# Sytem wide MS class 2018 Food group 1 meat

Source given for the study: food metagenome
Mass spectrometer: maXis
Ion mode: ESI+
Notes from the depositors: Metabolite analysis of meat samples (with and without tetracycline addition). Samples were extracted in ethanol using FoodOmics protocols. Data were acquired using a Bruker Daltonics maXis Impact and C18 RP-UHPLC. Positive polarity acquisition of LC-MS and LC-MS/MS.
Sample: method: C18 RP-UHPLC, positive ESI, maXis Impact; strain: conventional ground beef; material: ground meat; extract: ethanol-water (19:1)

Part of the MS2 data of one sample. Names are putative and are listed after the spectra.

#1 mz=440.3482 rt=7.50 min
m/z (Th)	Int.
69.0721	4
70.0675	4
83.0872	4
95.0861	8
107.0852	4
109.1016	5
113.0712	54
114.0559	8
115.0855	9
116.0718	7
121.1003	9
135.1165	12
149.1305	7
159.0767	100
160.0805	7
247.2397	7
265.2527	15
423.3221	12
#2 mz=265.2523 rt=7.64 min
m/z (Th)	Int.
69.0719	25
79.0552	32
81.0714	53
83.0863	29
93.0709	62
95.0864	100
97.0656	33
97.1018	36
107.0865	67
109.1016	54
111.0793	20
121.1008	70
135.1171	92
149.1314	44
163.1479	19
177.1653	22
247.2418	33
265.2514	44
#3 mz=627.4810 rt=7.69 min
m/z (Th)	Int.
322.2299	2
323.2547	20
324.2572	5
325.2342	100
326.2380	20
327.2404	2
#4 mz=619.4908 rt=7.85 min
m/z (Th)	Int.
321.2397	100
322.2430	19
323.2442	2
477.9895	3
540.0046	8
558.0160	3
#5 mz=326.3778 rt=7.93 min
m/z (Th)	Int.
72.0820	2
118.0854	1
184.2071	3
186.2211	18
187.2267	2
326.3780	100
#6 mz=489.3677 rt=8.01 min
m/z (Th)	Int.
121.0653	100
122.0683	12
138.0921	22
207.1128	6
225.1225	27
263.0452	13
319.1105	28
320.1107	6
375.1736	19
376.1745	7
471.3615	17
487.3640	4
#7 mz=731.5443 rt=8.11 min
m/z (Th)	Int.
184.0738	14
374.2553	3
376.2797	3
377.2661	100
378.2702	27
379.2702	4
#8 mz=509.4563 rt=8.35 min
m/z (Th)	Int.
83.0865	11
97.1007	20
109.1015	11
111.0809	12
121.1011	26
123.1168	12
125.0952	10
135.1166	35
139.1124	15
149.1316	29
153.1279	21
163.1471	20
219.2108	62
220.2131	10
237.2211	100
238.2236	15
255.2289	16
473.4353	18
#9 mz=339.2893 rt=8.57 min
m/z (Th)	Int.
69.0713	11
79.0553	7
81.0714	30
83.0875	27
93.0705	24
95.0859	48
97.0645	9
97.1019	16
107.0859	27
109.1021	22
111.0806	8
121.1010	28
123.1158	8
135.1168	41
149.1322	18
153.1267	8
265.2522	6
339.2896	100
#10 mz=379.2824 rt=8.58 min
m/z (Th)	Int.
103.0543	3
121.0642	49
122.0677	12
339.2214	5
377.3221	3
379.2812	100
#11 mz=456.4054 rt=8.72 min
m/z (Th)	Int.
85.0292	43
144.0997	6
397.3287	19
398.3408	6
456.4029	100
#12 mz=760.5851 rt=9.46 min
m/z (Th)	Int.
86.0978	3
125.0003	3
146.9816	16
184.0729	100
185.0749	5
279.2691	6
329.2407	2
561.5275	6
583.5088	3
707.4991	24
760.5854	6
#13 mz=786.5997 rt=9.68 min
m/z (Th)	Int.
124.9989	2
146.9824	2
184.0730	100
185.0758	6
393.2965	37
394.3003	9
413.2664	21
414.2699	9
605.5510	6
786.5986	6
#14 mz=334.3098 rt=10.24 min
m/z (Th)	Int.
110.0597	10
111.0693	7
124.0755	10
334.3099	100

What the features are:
1 (440.3482): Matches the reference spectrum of FA 18:1 amide of citrulline: C24H45N3O4, ion [M+H]+. Double-bond position and branching are not determined.
Peak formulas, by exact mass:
  423.3221 C24H43N2O4+ (loss of NH3)
  265.2527 C18H33O+
  159.0767 C6H11N2O3+
  135.1165 C10H15+
  114.0559 C5H8NO2+
  113.0712 C5H9N2O+
  109.1016 C8H13+
  107.0852 C8H11+
  95.0861 C7H11+
2 (265.2523): Composition C18H33O+; not identified further.
Peak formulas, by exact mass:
  265.2514 C18H33O+ precursor
  247.2418 C18H31+ (loss of H2O)
  163.1479 C12H19+
  135.1171 C10H15+
  121.1008 C9H13+
  109.1016 C8H13+
  107.0865 C8H11+
  97.1018 C7H13+
  97.0656 C6H9O+
  95.0864 C7H11+
  93.0709 C7H9+
  83.0863 C6H11+
  79.0552 C6H7+
3 (627.4810): Composition C34H68NaO8+; not identified further. Class: Glycerolipids. Estimated probability 0.99.
Peak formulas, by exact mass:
  325.2342 C17H34NaO4+
4 (619.4908): Composition C36H68NaO6+; not identified further.
Peak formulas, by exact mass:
  321.2397 C18H34NaO3+
5 (326.3778): Composition C22H48N+; not identified further. Class: Organonitrogen compounds.
Peak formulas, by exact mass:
  326.3780 C22H48N+ precursor
  186.2211 C12H28N+
  184.2071 C12H26N+
6 (489.3677): Likely formula C29H48N2O4 ([M+H]+, ion C29H49N2O4+). Estimated probability 0.92.
Structure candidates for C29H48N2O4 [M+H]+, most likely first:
  CCCCCCCCC=CCCCCCCCC(=O)NC(CO)C(=O)NCCc1ccc(O)cc1 (in silico): 21%
  not listed: 79%
Peak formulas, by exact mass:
  207.1128 C11H15N2O2+
  138.0921 C8H12NO+
  121.0653 C8H9O+
7 (731.5443): Composition C42H76NaO8+; not identified further.
Peak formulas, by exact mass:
  377.2661 C21H38NaO4+
  184.0738 C9H12O4+•
8 (509.4563): Composition C32H61O4+; not identified further. Class: Fatty Acyls. Estimated probability 1.00.
Peak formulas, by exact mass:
  473.4353 C32H57O2+ (loss of 2 H2O)
  237.2211 C16H29O+
  219.2108 C16H27+
  153.1279 C10H17O+
  139.1124 C9H15O+
  135.1166 C10H15+
  123.1168 C9H15+
  121.1011 C9H13+
  111.0809 C7H11O+
  109.1015 C8H13+
  97.1007 C7H13+
  83.0865 C6H11+
9 (339.2893): Composition C21H39O3+; not identified further. Class: Glycerolipids. Estimated probability 1.00.
Peak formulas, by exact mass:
  339.2896 C21H39O3+ precursor
  265.2522 C18H33O+ (loss of C3H6O2)
  153.1267 C10H17O+
  149.1322 C11H17+
  135.1168 C10H15+
  121.1010 C9H13+
  111.0806 C7H11O+
  109.1021 C8H13+
  107.0859 C8H11+
  97.1019 C7H13+
  97.0645 C6H9O+
  95.0859 C7H11+
  93.0705 C7H9+
  79.0553 C6H7+
10 (379.2824): Lipid MG 18:1 (C21H40O4, [M+Na]+); chains and positions are not fixed. This ion alone may not settle the call. Estimated probability 0.91.
Peak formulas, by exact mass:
  379.2812 C21H40NaO4+ precursor
  121.0642 C8H9O+
  103.0543 C8H7+
11 (456.4054): Composition C27H54NO4+; not identified further. Class: Fatty Acyls.
Peak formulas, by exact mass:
  456.4029 C27H54NO4+ precursor
  85.0292 C4H5O2+
12 (760.5851): Likely formula C42H82NO8P ([M+H]+, ion C42H83NO8P+).
Peak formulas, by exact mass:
  760.5854 C42H83NO8P+ precursor
  279.2691 C19H35O+
  184.0729 C5H15NO4P+
13 (786.5997): Composition C44H85NO8P+; not identified further.
Peak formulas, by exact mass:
  786.5986 C44H85NO8P+ precursor
  605.5510 C39H73O4+
  413.2664 C19H42O7P+
  184.0730 C5H15NO4P+
14 (334.3098): Composition C22H40NO+; not identified further. Estimated probability 0.96.
Peak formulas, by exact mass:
  334.3099 C22H40NO+ precursor
  124.0755 C7H10NO+
  110.0597 C6H8NO+
